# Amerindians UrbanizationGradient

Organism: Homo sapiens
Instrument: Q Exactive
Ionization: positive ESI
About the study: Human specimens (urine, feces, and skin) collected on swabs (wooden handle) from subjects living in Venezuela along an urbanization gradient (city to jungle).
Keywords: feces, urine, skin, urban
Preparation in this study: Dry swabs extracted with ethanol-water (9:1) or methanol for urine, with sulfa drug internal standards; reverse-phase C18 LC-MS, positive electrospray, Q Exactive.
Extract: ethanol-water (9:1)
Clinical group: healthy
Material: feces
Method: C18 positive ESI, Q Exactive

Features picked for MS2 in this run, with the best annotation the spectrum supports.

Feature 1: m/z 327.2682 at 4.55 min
intense (> 50 %) at m/z 161.133 [C12H17+],327.268 [C23H35O+ precursor].
moderate (15–50 %) at m/z 147.117 [C11H15+],149.133 [C11H17+],201.164 [C15H21+],215.180 [C16H23+],309.257 [C23H33+ (loss of H2O)].
faint (≤ 15 %) at m/z 81.070 [C6H9+],93.070 [C7H9+],95.086 [C7H11+],105.070 [C8H9+],107.086 [C8H11+],119.086 [C9H11+],121.101,133.101 [C10H13+],175.148 [C13H19+],199.148 [C15H19+],213.164 [C16H21+].
ID: The ion is C23H35O+. Class: Steroids and steroid derivatives. Estimated probability 1.00.

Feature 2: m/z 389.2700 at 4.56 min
intense (> 50 %) at m/z 335.237 [C24H31O+ (loss of 3 H2O)],353.247 [C24H33O2+ (loss of 2 H2O)],371.258 [C24H35O3+ (loss of H2O)],389.269 [C24H37O4+ precursor].
moderate (15–50 %) at m/z 81.069,93.068,95.084,97.063,107.084,109.063,121.099,133.101 [C10H13+],145.101 [C11H13+],147.117 [C11H15+],159.117 [C12H15+],161.132 [C12H17+],307.241 [C23H31+ (loss of CH6O4)],325.252 [C23H33O+ (loss of CH2O2 + H2O)].
ID: The ion is C24H37O4+. Class: Steroids and steroid derivatives. Estimated probability 1.00.
Chance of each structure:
  CC(CCC(=O)O)C1CCC2C3C(=O)C(O)C4CC(O)CCC4(C)C3CCC12C as [M+H-H2O]+ 30%
  9(11),(5beta)-Cholenic acid-3alpha-ol-12-one, CC(CCC(=O)O)C1CCC2C3CCC4CC(O)CCC4(C)C3=CC(=O)C12C as [M+H]+ 7%
  3beta-Hydroxy-11-oxo-5beta-chol-8-en-24-oic Acid, CC(CCC(=O)O)C1CCC2C3=C(C(=O)CC21C)C1(C)CCC(O)CC1CC3 as [M+H]+ 5%
  3,6-Diketocholanic acid, CC(CCC(=O)O)C1CCC2C3CC(=O)C4CC(=O)CCC4(C)C3CCC12C as [M+H]+ 4%
  something else 54%

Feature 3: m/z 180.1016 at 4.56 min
intense (> 50 %) at m/z 180.102 [C10H14NO2+ precursor].
faint (≤ 15 %) at m/z 56.965,97.992,107.073,110.096 [C7H12N+ (loss of C3H2O2)],120.081 [C8H10N+ (loss of C2H4O2)],121.065 [C8H9O+ (loss of C2H5NO)],121.089,134.096 [C9H12N+ (loss of CH2O2)],135.104,136.112 [C9H14N+ (loss of CO2)],138.091 [C8H12NO+ (loss of C2H2O)],162.091 [C10H12NO+ (loss of H2O)].
ID: The ion is C10H14NO2+. Estimated probability 0.99.

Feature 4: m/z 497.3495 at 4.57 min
intense (> 50 %) at m/z 81.070 [C6H9+],95.086 [C7H11+],99.080 [C6H11O+].
moderate (15–50 %) at m/z 67.055 [C5H7+],69.070 [C5H9+],85.065,93.070 [C7H9+],105.070 [C8H9+],107.086 [C8H11+],109.101 [C8H13+],119.086 [C9H11+],121.101,133.101 [C10H13+],145.101 [C11H13+],149.096 [C10H13O+],161.133 [C12H17+],185.133,221.153.
ID: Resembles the [M+H]+ spectrum of Panuosterone (CC(C)C(C)(O)CC(O)C(C)(O)C1CCC2(O)C3=CC(=O)C4CC(O)C(O)CC4(C)C3CCC12C, m/z 495.3316); the precursor differs by +H2. (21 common, 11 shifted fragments) Likely C28H48O7, observed as [M+H]+. Treat the relationship as a lead only.

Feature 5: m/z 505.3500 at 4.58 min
intense (> 50 %) at m/z 69.070 [C5H9+],81.070 [C6H9+],95.086 [C7H11+],107.086 [C8H11+].
moderate (15–50 %) at m/z 67.055 [C5H7+],79.054 [C6H7+],85.065 [C5H9O+],93.070 [C7H9+],99.081 [C6H11O+],109.101 [C8H13+],119.086 [C9H11+],121.101,131.086 [C10H11+],133.101 [C10H13+],145.101 [C11H13+],147.117 [C11H15+],149.096 [C10H13O+],159.117 [C12H15+].
ID: The ion is C30H49O6+. Estimated probability 1.00.

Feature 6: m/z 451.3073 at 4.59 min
intense (> 50 %) at m/z 81.070 [C6H9+],93.070 [C7H9+],95.086 [C7H11+],99.080 [C6H11O+],107.086 [C8H11+],109.101 [C8H13+],133.101 [C10H13+],135.117 [C10H15+],207.092,235.098.
moderate (15–50 %) at m/z 67.055 [C5H7+],69.070 [C5H9+],79.054 [C6H7+],85.065 [C5H9O+],105.070 [C8H9+],119.086 [C9H11+],121.101,145.101 [C11H13+].
ID: The ion is C26H43O6+. Estimated probability 0.95.

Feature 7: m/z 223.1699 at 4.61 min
intense (> 50 %) at m/z 81.070 [C6H9+],93.070 [C7H9+],95.086 [C7H11+],107.086 [C8H11+],109.101 [C8H13+],163.148 [C12H19+ (loss of C2H4O2)].
moderate (15–50 %) at m/z 67.055 [C5H7+],79.054 [C6H7+],119.086 [C9H11+],121.101,131.086,135.080 [C9H11O+ (loss of C5H12O)],145.101 [C11H13+ (loss of C3H10O2)],147.117 [C11H15+ (loss of C3H8O2)],149.096 [C10H13O+ (loss of C4H10O)],187.148 [C14H19+ (loss of 2 H2O)],205.159 [C14H21O+ (loss of H2O)],223.169 [C14H23O2+ precursor].
ID: The ion is C14H23O2+. Estimated probability 1.00.

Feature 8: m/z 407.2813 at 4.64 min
intense (> 50 %) at m/z 69.070 [C5H9+],81.070 [C6H9+],93.070 [C7H9+],95.086 [C7H11+],99.080 [C6H11O+],107.086 [C8H11+],109.101 [C8H13+],133.101 [C10H13+],149.096 [C10H13O+].
moderate (15–50 %) at m/z 105.070 [C8H9+],119.086 [C9H11+],121.101,145.101 [C11H13+],187.148 [C14H19+],286.062,353.248 [C24H33O2+ (loss of 3 H2O)],371.261,389.270 [C24H37O4+ (loss of H2O)].
ID: The ion is C24H39O5+. Estimated probability 1.00.

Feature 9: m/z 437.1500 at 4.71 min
intense (> 50 %) at m/z 207.092 [C14H11N2+],235.098 [C14H11N4+].
moderate (15–50 %) at m/z 180.081 [C13H10N+],190.065 [C14H8N+].
faint (≤ 15 %) at m/z 81.070,93.070,95.086,107.086,109.101,133.101,153.070 [C12H9+],178.078,191.072,192.068,203.058 [C8H12ClN2O2+],206.084 [C14H10N2+•],208.095,236.101.
ID: [M+H]+ of C22H21ClN6O2. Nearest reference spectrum Losartan carboxylic acid, CCCCc1nc(Cl)c(C(=O)O)n1Cc1ccc(-c2ccccc2-c2nn[nH]n2)cc1; the fit is partial, so an isomer is as likely. Compound class: Benzene and substituted derivatives.

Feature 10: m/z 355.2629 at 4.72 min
intense (> 50 %) at m/z 145.101 [C11H13+],309.257 [C23H33+ (loss of CH2O2)],355.263 [C24H35O2+ precursor].
moderate (15–50 %) at m/z 149.133 [C11H17+].
faint (≤ 15 %) at m/z 81.070 [C6H9+],95.086 [C7H11+],107.086 [C8H11+],109.101 [C8H13+],147.117 [C11H15+],159.117 [C12H15+],161.133 [C12H17+],199.148 [C15H19+],201.164 [C15H21+],213.164 [C16H21+],215.180 [C16H23+],245.154 [C16H21O2+],310.260,337.252 [C24H33O+ (loss of H2O)].
ID: The ion is C24H35O2+. Class: Steroids and steroid derivatives. May be an in-source fragment. Estimated probability 1.00.

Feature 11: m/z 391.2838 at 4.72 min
intense (> 50 %) at m/z 309.257 [C23H33+ (loss of CH6O4)],355.263 [C24H35O2+ (loss of 2 H2O)].
moderate (15–50 %) at m/z 145.101 [C11H13+],149.133 [C11H17+],337.252 [C24H33O+ (loss of 3 H2O)],373.274 [C24H37O3+ (loss of H2O)].
faint (≤ 15 %) at m/z 95.086 [C7H11+],107.086 [C8H11+],109.101 [C8H13+],147.117 [C11H15+],159.117 [C12H15+],161.133 [C12H17+],199.148 [C15H19+],201.164 [C15H21+],213.164 [C16H21+],215.180 [C16H23+],227.179 [C17H23+],319.242 [C24H31+ (loss of H8O4)].
ID: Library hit: 12-Ketolithocholic acid; C24H38O4; [M+H]+; CC(CCC(=O)O)C1CCC2C3CCC4CC(O)CCC4(C)C3CC(=O)C12C. Belongs to Steroids and steroid derivatives.

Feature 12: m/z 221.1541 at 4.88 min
intense (> 50 %) at m/z 161.133 [C12H17+ (loss of C2H4O2)],221.154 [C14H21O2+ precursor].
moderate (15–50 %) at m/z 79.054 [C6H7+],81.070 [C6H9+],91.054 [C7H7+],93.070 [C7H9+],95.086 [C7H11+],105.070 [C8H9+],107.086 [C8H11+],119.086 [C9H11+],121.101,133.101 [C10H13+ (loss of C4H8O2)],145.101 [C11H13+ (loss of C3H8O2)],147.081 [C10H11O+ (loss of C4H10O)],159.117 [C12H15+ (loss of C2H6O2)],175.148 [C13H19+ (loss of CH2O2)],185.133 [C14H17+ (loss of 2 H2O)],203.143 [C14H19O+ (loss of H2O)].
ID: Level 3: related to the [M+H-H2O]+ ion of Walleminone, C=C1CC(O)C(O)C(C)C(=O)CC2C1CC2(C)C, with -CH2 (-14.0157 Da). 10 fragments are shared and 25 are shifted. Ion formula C14H21O2+. Treat the relationship as a lead only.

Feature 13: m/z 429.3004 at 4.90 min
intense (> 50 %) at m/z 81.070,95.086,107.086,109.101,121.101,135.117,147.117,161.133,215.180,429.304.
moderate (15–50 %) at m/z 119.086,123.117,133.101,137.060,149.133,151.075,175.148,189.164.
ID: Unassigned.

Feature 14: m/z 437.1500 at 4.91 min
intense (> 50 %) at m/z 207.092 [C14H11N2+],235.098 [C14H11N4+].
moderate (15–50 %) at m/z 180.081 [C13H10N+],190.065 [C14H8N+].
faint (≤ 15 %) at m/z 81.070,93.070,95.086,107.086,109.101,121.101,133.101,135.117,178.078,203.058 [C8H12ClN2O2+],206.084 [C14H10N2+•],208.095,383.333,401.343.
ID: [M+H]+ of C22H21ClN6O2. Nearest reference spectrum Losartan carboxylic acid, c1ccc(-c2ccc(Cn3c(CCCC)nc(Cl)c3C(=O)O)cc2)c(-c2nn[nH]n2)c1; the fit is partial, so an isomer is as likely. Class: Benzenoids / Benzene and substituted derivatives.

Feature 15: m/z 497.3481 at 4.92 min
intense (> 50 %) at m/z 81.070 [C6H9+],95.086 [C7H11+],99.081 [C6H11O+].
moderate (15–50 %) at m/z 67.055 [C5H7+],69.070 [C5H9+],85.065 [C5H9O+],87.044 [C4H7O2+],93.070 [C7H9+],101.060 [C5H9O2+],107.086 [C8H11+],109.101 [C8H13+],111.044 [C6H7O2+],119.086 [C9H11+],121.101,133.101 [C10H13+],145.101 [C11H13+],161.133 [C12H17+],443.316 [C28H43O4+ (loss of 3 H2O)].
ID: Tentative composition C28H49O7+. This ion alone may not settle the call. Estimated probability 0.63.

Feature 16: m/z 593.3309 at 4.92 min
intense (> 50 %) at m/z 180.102 [C10H14NO2+],303.170 [C17H23N2O3+].
moderate (15–50 %) at m/z 343.165 [C19H23N2O4+],344.173 [C19H24N2O4+•].
faint (≤ 15 %) at m/z 97.101 [C7H13+],124.076 [C7H10NO+],125.096 [C8H13O+],181.105,189.112 [C9H17O4+],227.128,285.159,301.154 [C17H21N2O3+],304.173,345.177,468.249 [C26H34N3O5+],469.256,593.331 [C33H45N4O6+ precursor].
ID: C33H45N4O6+; most likely C33H44N4O6 as [M+H]+. No structure assigned. Class: Tetrapyrroles and derivatives. Estimated probability 0.95.
Chance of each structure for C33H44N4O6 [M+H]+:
  Urobilinogen, CCC1=C(C)C(Cc2[nH]c(Cc3[nH]c(CC4NC(=O)C(C)=C4CC)c(C)c3CCC(=O)O)c(CCC(=O)O)c2C)NC1=O 30%
  CCC=C(C)C(Cc1[nH]c(C=C2N=C(CC3NC(=O)C(C)=C3CC)C(C)=C2CCC(=O)O)c(CCC(=O)O)c1C)NC=O 5%
  something else 65%

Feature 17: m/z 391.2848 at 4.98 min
intense (> 50 %) at m/z 145.101 [C11H13+],309.257 [C23H33+ (loss of CH6O4)],355.264 [C24H35O2+ (loss of 2 H2O)].
moderate (15–50 %) at m/z 81.070 [C6H9+],86.060,95.086 [C7H11+],107.086 [C8H11+],109.101 [C8H13+],121.101,132.066,147.117 [C11H15+],149.023,149.133 [C11H17+],161.133 [C12H17+],199.148 [C15H19+],215.180 [C16H23+],337.253 [C24H33O+ (loss of 3 H2O)],373.274 [C24H37O3+ (loss of H2O)].
ID: Putatively 12-Ketolithocholic acid (C24H38O4, [M+H]+): CC(CCC(=O)O)C1CCC2C3CCC4CC(O)CCC4(C)C3CC(=O)C12C. (Steroids and steroid derivatives)

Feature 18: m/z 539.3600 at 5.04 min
intense (> 50 %) at m/z 81.070 [C6H9+],95.086 [C7H11+],237.113 [C13H17O4+].
moderate (15–50 %) at m/z 67.055 [C5H7+],69.070 [C5H9+],83.086 [C6H11+],93.070 [C7H9+],99.080 [C6H11O+],107.086 [C8H11+],109.101 [C8H13+],119.086 [C9H11+],121.101,125.096,133.101 [C10H13+],135.117 [C10H15+],147.117 [C11H15+],159.117 [C12H15+],207.091.
ID: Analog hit: Methyl Deoxycholate | COC(=O)CCC(C)C1CCC2C3CCC4CC(O)CCC4(C)C3CC(O)C12C | [M+H]+ | delta +132.0423 | +C5H8O4. 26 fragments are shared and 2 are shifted. Formula C30H50O8, [M+H]+. The scaffold is a hypothesis.

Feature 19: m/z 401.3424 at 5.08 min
intense (> 50 %) at m/z 383.331 [C27H43O+ (loss of H2O)].
moderate (15–50 %) at m/z 69.070 [C5H9+],81.070 [C6H9+],95.086 [C7H11+],109.101 [C8H13+],145.101 [C11H13+],159.117 [C12H15+],255.211 [C19H27+],401.341 [C27H45O2+ precursor].
faint (≤ 15 %) at m/z 107.086 [C8H11+],119.086 [C9H11+],121.101,133.101 [C10H13+],135.117 [C10H15+],147.117 [C11H15+],213.164 [C16H21+],227.180 [C17H23+],253.195.
ID: The ion is C27H45O2+. Class: Steroids and steroid derivatives. Estimated probability 1.00.

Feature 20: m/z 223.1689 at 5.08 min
intense (> 50 %) at m/z 67.055 [C5H7+],81.070 [C6H9+],93.070 [C7H9+],95.086 [C7H11+],107.086 [C8H11+],109.101 [C8H13+],121.101,163.148 [C12H19+ (loss of C2H4O2)],187.148 [C14H19+ (loss of 2 H2O)],223.169 [C14H23O2+ precursor].
moderate (15–50 %) at m/z 79.054 [C6H7+],91.054 [C7H7+],131.086,135.080 [C9H11O+ (loss of C5H12O)],145.101 [C11H13+ (loss of C3H10O2)],147.117 [C11H15+ (loss of C3H8O2)],149.096 [C10H13O+ (loss of C4H10O)],205.159 [C14H21O+ (loss of H2O)].
ID: The ion is C14H23O2+. Estimated probability 1.00.

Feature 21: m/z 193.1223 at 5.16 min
intense (> 50 %) at m/z 193.123 [C12H17O2+ precursor].
moderate (15–50 %) at m/z 93.070 [C7H9+],109.065 [C7H9O+ (loss of C5H8O)],119.086 [C9H11+ (loss of C3H6O2)],133.101 [C10H13+ (loss of C2H4O2)],135.117 [C10H15+ (loss of C2H2O2)],175.148.
faint (≤ 15 %) at m/z 69.070 [C5H9+],81.070 [C6H9+],95.049 [C6H7O+ (loss of C6H10O)],95.086 [C7H11+ (loss of C5H6O2)],105.070 [C8H9+ (loss of C4H8O2)],107.086 [C8H11+ (loss of C4H6O2)],109.101 [C8H13+ (loss of C4H4O2)],123.044 [C7H7O2+ (loss of C5H10)],123.117 [C9H15+ (loss of C3H2O2)],133.065 [C9H9O+ (loss of C3H8O)],137.096 [C9H13O+ (loss of C3H4O)].
ID: The ion is C12H17O2+. Estimated probability 1.00.

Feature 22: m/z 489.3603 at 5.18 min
intense (> 50 %) at m/z 69.070 [C5H9+],81.070 [C6H9+],93.070 [C7H9+],95.086 [C7H11+],109.101 [C8H13+].
moderate (15–50 %) at m/z 67.055 [C5H7+],99.081 [C6H11O+],107.086 [C8H11+],119.086 [C9H11+],121.101,133.101 [C10H13+],135.117 [C10H15+],147.117 [C11H15+],149.096 [C10H13O+],159.117 [C12H15+],165.091 [C10H13O2+],471.349 [C30H47O4+ (loss of H2O)],489.361 [C30H49O5+ precursor].
ID: The ion is C30H49O5+. Estimated probability 0.99.

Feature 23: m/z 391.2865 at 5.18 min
intense (> 50 %) at m/z 145.101 [C11H13+],149.023,309.257 [C23H33+ (loss of CH6O4)],355.264 [C24H35O2+ (loss of 2 H2O)].
moderate (15–50 %) at m/z 81.070 [C6H9+],95.086 [C7H11+],107.086 [C8H11+],109.101 [C8H13+],133.101 [C10H13+],147.117 [C11H15+],149.133 [C11H17+],337.252 [C24H33O+ (loss of 3 H2O)],346.084,373.274 [C24H37O3+ (loss of H2O)].
faint (≤ 15 %) at m/z 119.086 [C9H11+],121.101,161.133 [C12H17+],199.148 [C15H19+].
ID: 12-Ketolithocholic acid, C24H38O4, [M+H]+, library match (level 2). SMILES CC(CCC(=O)O)C1CCC2C3CCC4CC(O)CCC4(C)C3CC(=O)C12C. Compound class: Steroids and steroid derivatives.

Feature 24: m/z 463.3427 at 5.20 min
intense (> 50 %) at m/z 69.070 [C5H9+],81.070 [C6H9+],93.070 [C7H9+],95.086 [C7H11+],135.117 [C10H15+].
moderate (15–50 %) at m/z 67.055 [C5H7+],79.054 [C6H7+],107.086 [C8H11+],109.101 [C8H13+],119.086 [C9H11+],121.101,133.101 [C10H13+],139.112 [C9H15O+],149.096 [C10H13O+],205.159 [C14H21O+],313.216,445.333,463.346 [C28H47O5+ precursor].
ID: Level 3: related to the [M+H]+ ion of Methyl Deoxycholate, COC(=O)CCC(C)C1CCC2C3CCC4CC(O)CCC4(C)C3CC(O)C12C, with +C3H4O (+56.0262 Da). (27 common, 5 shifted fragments) So [M+H]+ of C28H46O5. The formula is firmer than the structure.

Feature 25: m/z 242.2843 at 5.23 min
intense (> 50 %) at m/z 242.284 [C16H36N+ precursor].
moderate (15–50 %) at m/z 57.070 [C4H9+],71.086 [C5H11+],85.101 [C6H13+].
faint (≤ 15 %) at m/z 67.055,69.070,81.070,83.086 [C6H11+],95.086,109.101,183.175.
ID: The ion is C16H36N+. Class: Organonitrogen compounds. Estimated probability 1.00.

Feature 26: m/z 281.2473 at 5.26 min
intense (> 50 %) at m/z 69.070 [C5H9+],81.070 [C6H9+],83.086 [C6H11+],95.086 [C7H11+],97.101 [C7H13+].
moderate (15–50 %) at m/z 55.055 [C4H7+],57.070 [C4H9+],67.055 [C5H7+],107.086 [C8H11+],109.101 [C8H13+],111.117 [C8H15+],119.086 [C9H11+],121.101,133.101 [C10H13+],147.117 [C11H15+],161.133,245.226 [C18H29+ (loss of 2 H2O)],263.237 [C18H31O+ (loss of H2O)].
ID: The ion is C18H33O2+. Class: Fatty Acyls. Estimated probability 1.00.

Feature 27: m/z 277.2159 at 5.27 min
intense (> 50 %) at m/z 81.070 [C6H9+],93.070 [C7H9+],107.086 [C8H11+],121.101,135.117 [C10H15+],277.216 [C18H29O2+ precursor].
moderate (15–50 %) at m/z 67.055 [C5H7+],69.070 [C5H9+],71.086 [C5H11+],79.054 [C6H7+],95.086 [C7H11+],99.080 [C6H11O+],105.070 [C8H9+],109.101 [C8H13+],119.086 [C9H11+],133.101 [C10H13+],149.133 [C11H17+],179.143 [C12H19O+ (loss of C6H10O)].
ID: The ion is C18H29O2+. Estimated probability 1.00.

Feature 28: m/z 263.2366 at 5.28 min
intense (> 50 %) at m/z 81.070 [C6H9+],95.086 [C7H11+],109.101 [C8H13+],245.226 [C18H29+ (loss of H2O)],263.237 [C18H31O+ precursor].
moderate (15–50 %) at m/z 67.055 [C5H7+],93.070 [C7H9+],107.085 [C8H11+],119.086 [C9H11+],121.101,123.117 [C9H15+],133.101 [C10H13+],135.117 [C10H15+],147.117 [C11H15+],149.133 [C11H17+],161.133 [C12H17+],163.148 [C12H19+],175.148 [C13H19+ (loss of C5H12O)].
ID: The ion is C18H31O+. Class: Fatty Acyls. Estimated probability 1.00.

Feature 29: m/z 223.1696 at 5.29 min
intense (> 50 %) at m/z 81.070 [C6H9+],93.070 [C7H9+],95.086 [C7H11+],107.086 [C8H11+],121.101,163.148 [C12H19+ (loss of C2H4O2)].
moderate (15–50 %) at m/z 67.055 [C5H7+],79.054 [C6H7+],109.101 [C8H13+],131.086,135.080 [C9H11O+ (loss of C5H12O)],145.101 [C11H13+ (loss of C3H10O2)],147.117 [C11H15+ (loss of C3H8O2)],149.096 [C10H13O+ (loss of C4H10O)],187.148 [C14H19+ (loss of 2 H2O)],205.159 [C14H21O+ (loss of H2O)],223.169 [C14H23O2+ precursor].
faint (≤ 15 %) at m/z 135.117 [C10H15+ (loss of C4H8O2)].
ID: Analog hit: 5-hydroxyculmorin | CC1(C)C(O)CCC2(C)C3C(O)CC2(C)C(O)C31 | [M+H-H2O]+ | delta -14.0157 | -CH2. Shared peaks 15, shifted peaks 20. That gives C14H23O2+. The formula is firmer than the structure.
